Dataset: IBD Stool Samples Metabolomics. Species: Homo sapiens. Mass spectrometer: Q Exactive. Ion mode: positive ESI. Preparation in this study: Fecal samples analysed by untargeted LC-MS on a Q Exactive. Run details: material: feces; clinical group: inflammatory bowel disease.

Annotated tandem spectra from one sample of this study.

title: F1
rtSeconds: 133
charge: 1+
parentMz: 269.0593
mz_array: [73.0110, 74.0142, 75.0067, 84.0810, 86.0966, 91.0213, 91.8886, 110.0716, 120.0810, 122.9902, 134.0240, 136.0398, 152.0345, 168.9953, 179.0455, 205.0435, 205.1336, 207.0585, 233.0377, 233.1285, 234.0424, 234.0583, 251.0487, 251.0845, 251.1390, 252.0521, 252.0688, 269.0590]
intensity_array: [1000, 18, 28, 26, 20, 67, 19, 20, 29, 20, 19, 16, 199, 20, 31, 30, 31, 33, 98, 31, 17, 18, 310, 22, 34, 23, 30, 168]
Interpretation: C11H13N2O4S+; most likely C11H12N2O4S as [M+H]+. No structure assigned. Confidence 0.81.
Annotated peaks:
73.0110 C3H5S+ loss of C8H8N2O4
91.0213 C3H7OS+ loss of C8H6N2O3
152.0345 C7H6NO3+ loss of C4H7NOS
233.0377 C11H9N2O2S+ loss of 2 H2O
251.0487 C11H11N2O3S+ loss of H2O
269.0590 C11H13N2O4S+ precursor

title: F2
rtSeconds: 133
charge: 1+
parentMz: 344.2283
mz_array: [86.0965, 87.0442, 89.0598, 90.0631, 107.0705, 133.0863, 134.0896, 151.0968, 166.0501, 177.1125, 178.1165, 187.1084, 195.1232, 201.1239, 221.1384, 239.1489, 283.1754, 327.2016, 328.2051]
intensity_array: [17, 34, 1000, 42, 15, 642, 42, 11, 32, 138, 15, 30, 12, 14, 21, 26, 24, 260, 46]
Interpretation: heptaethylene glycol, OCCOCCOCCOCCOCCOCCOCCO; C14H30O8, [M+NH4]+. No standard was run. Confidence 0.96.
Annotated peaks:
89.0598 C4H9O2+ (piece *CCOCCO)
133.0863 C6H13O3+ (piece *CCOCCOCCO)
177.1125 C8H17O4+ (piece *CCOCCOCCOCCO)
327.2016 C14H31O8+ loss of NH3
Structure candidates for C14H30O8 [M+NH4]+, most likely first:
heptaethylene glycol, OCCOCCOCCOCCOCCOCCOCCO 0.96
other 0.04

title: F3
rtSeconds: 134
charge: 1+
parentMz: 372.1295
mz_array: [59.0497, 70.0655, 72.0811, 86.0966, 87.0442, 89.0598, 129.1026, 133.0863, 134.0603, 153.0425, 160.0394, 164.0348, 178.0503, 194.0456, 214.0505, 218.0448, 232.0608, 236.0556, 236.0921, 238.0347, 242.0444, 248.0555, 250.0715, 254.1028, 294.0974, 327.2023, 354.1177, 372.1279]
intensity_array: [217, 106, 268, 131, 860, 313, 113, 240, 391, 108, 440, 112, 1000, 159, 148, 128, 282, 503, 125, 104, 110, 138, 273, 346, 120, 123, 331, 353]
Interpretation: C16H22NO9+; most likely C16H21NO9 as [M+H]+. No structure assigned. Confidence 0.92.
Annotated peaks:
59.0497 C3H7O+
70.0655 C4H8N+
72.0811 C4H10N+
86.0966 C5H12N+
87.0442 C4H7O2+
89.0598 C4H9O2+
133.0863 C6H13O3+
134.0603 C8H8NO+
153.0425 C7H7NO3+•
160.0394 C9H6NO2+
164.0348 C8H6NO3+
178.0503 C9H8NO3+ loss of C7H14O6
194.0456 C9H8NO4+ loss of C7H14O5
236.0556 C11H10NO5+ loss of C5H12O4
236.0921 C12H14NO4+ loss of C4H8O5
238.0347 C10H8NO6+ loss of C6H14O3
242.0444 C13H8NO4+ loss of C3H14O5
250.0715 C12H12NO5+ loss of C4H10O4
254.1028 C12H16NO5+ loss of C4H6O4
294.0974 C14H16NO6+ loss of C2H6O3
372.1279 C16H22NO9+ precursor

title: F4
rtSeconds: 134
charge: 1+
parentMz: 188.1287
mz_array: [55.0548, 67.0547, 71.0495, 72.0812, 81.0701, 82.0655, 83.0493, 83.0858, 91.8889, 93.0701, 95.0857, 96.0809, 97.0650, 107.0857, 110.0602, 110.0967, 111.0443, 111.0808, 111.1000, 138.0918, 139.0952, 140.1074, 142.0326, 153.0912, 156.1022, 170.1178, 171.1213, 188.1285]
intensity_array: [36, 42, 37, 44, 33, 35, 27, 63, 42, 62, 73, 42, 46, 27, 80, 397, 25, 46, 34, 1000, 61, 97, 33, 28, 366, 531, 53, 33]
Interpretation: C9H18NO3+; most likely C9H17NO3 as [M+H]+. No structure assigned. Confidence 0.98.
Annotated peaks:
67.0547 C5H7+ loss of C4H11NO3
72.0812 C4H10N+ loss of C5H8O3
83.0858 C6H11+ loss of C3H7NO3
93.0701 C7H9+ loss of C2H9NO3
95.0857 C7H11+ loss of C2H7NO3
96.0809 C6H10N+ loss of C3H8O3
97.0650 C6H9O+ loss of C3H9NO2
110.0602 C6H8NO+ loss of C3H10O2
110.0967 C7H12N+ loss of C2H6O3
111.0808 C7H11O+ loss of C2H7NO2
138.0918 C8H12NO+ loss of CH6O2
140.1074 C8H14NO+ loss of CH4O2
156.1022 C8H14NO2+ loss of CH4O
170.1178 C9H16NO2+ loss of H2O
188.1285 C9H18NO3+ precursor

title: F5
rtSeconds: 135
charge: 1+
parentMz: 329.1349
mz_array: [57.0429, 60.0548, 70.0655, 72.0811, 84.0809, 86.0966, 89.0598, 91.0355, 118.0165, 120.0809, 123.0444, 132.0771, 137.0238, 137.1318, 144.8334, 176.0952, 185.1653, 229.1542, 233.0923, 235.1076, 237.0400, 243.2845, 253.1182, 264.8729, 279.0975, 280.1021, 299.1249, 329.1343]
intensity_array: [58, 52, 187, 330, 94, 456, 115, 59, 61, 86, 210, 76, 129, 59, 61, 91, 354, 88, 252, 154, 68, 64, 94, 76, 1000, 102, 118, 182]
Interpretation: C14H21N2O7+; most likely C14H20N2O7 as [M+H]+. No structure assigned. Confidence 0.92.
Annotated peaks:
70.0655 C4H8N+
72.0811 C4H10N+
84.0809 C5H10N+
86.0966 C5H12N+
89.0598 C4H9O2+
120.0809 C8H10N+
123.0444 C7H7O2+
137.0238 C7H5O3+ loss of C7H16N2O4
137.1318 C10H17+ loss of C4H4N2O7
229.1542 C11H21N2O3+ loss of C3O4
233.0923 C12H13N2O3+ loss of C2H8O4
235.1076 C12H15N2O3+ loss of C2H6O4
237.0400 C11H9O6+ loss of C3H12N2O
253.1182 C12H17N2O4+ loss of C2H4O3
279.0975 C13H15N2O5+ loss of CH6O2
299.1249 C13H19N2O6+ loss of CH2O
329.1343 C14H21N2O7+ precursor
Structure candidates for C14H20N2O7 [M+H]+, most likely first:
COC1=C(NC(C(=O)O)C(C)O)C=C(CO)CC1=NCC(=O)O (in silico) 0.10
CC=C(NC1=C(OC)C(=NCC(=O)O)CC(O)(CO)C1)C(=O)O 0.08
other 0.82
